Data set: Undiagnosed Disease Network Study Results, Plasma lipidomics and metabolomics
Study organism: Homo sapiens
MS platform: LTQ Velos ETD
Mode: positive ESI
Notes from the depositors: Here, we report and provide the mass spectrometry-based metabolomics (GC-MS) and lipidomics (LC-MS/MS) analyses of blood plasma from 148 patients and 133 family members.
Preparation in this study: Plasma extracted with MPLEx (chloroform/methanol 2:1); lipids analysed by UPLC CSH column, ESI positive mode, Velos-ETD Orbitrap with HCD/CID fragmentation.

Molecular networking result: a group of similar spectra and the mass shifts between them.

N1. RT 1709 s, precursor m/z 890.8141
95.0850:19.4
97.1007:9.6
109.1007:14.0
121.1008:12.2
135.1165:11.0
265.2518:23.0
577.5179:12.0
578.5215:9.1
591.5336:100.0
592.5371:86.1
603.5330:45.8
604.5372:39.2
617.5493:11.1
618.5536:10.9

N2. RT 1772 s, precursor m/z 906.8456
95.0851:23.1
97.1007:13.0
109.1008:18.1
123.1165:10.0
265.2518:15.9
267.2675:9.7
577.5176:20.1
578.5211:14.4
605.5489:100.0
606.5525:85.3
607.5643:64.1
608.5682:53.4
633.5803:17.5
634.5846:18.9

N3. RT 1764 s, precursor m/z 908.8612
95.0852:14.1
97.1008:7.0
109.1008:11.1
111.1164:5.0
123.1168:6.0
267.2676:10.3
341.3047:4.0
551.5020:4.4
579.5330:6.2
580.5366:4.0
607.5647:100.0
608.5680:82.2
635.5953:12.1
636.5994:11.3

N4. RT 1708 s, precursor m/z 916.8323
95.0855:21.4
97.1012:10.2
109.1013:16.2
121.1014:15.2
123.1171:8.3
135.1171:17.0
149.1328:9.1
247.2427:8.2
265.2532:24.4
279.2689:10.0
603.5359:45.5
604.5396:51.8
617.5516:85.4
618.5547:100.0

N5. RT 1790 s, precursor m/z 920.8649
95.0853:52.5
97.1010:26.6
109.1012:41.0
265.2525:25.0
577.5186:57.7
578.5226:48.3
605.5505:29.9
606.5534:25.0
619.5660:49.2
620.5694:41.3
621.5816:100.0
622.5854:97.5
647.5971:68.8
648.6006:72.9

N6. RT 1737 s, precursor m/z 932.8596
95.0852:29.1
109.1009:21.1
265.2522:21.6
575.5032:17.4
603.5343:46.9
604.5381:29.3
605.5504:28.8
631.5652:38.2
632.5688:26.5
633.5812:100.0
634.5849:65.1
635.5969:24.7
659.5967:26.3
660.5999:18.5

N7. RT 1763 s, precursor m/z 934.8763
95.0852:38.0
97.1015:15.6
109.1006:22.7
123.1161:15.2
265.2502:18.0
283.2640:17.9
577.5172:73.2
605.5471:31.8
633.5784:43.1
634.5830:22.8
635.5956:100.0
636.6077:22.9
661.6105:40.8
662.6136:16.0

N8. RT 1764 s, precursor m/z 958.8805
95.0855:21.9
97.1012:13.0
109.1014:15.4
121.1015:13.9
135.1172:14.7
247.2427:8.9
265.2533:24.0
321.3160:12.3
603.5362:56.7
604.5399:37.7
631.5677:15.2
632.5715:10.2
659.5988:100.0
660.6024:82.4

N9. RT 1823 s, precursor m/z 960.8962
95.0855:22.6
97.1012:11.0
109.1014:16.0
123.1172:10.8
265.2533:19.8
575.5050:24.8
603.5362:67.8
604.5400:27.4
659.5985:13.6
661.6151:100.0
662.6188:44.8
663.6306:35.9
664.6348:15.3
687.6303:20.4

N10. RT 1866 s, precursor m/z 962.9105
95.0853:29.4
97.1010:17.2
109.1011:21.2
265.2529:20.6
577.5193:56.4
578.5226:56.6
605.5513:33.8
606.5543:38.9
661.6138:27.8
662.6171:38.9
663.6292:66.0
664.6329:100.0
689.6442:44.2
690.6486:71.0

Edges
N8 = N6 +C2H2 (26.0209)
N9 = N6 +C2H4 (28.0366)
N10 = N6 +C2H6 (30.0508)
N6 = N2 +C2H2 (26.0140)
N6 = N1 +C3H6 (42.0455)
N8 = N4 +C3H6 (42.0482)
N10 = N5 +C3H6 (42.0456)
N10 = N7 +C2H4 (28.0341)
N3 = N2 +H2 (2.0156)

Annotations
N6: [M+NH4]+ of TG 56:2, C59H110O6 (rule-based lipid annotation).
N8: Lipid: TG 58:3 (C61H112O6, [M+NH4]+). Only the total of carbons and double bonds is known.
N9: Lipid: TG 58:2 (C61H114O6, [M+NH4]+).
N10: triacylglycerol; TG 58:1; C61H116O6; [M+NH4]+.
N2: [M+NH4]+ of TG 54:1, C57H108O6 (rule-based lipid annotation).
N1: [M+NH4]+ of TG 53:2, C56H104O6 (rule-based lipid annotation).
N4: [M+NH4]+ of TG 55:3, C58H106O6 (rule-based lipid annotation).
N5: Level 3: TG 55:1 | C58H110O6 | [M+NH4]+.
N7: Lipid: TG 56:1 (C59H112O6, [M+NH4]+).
N3: [M+NH4]+ of TG 54:0, C57H110O6 (rule-based lipid annotation). Only the total of carbons and double bonds is known.
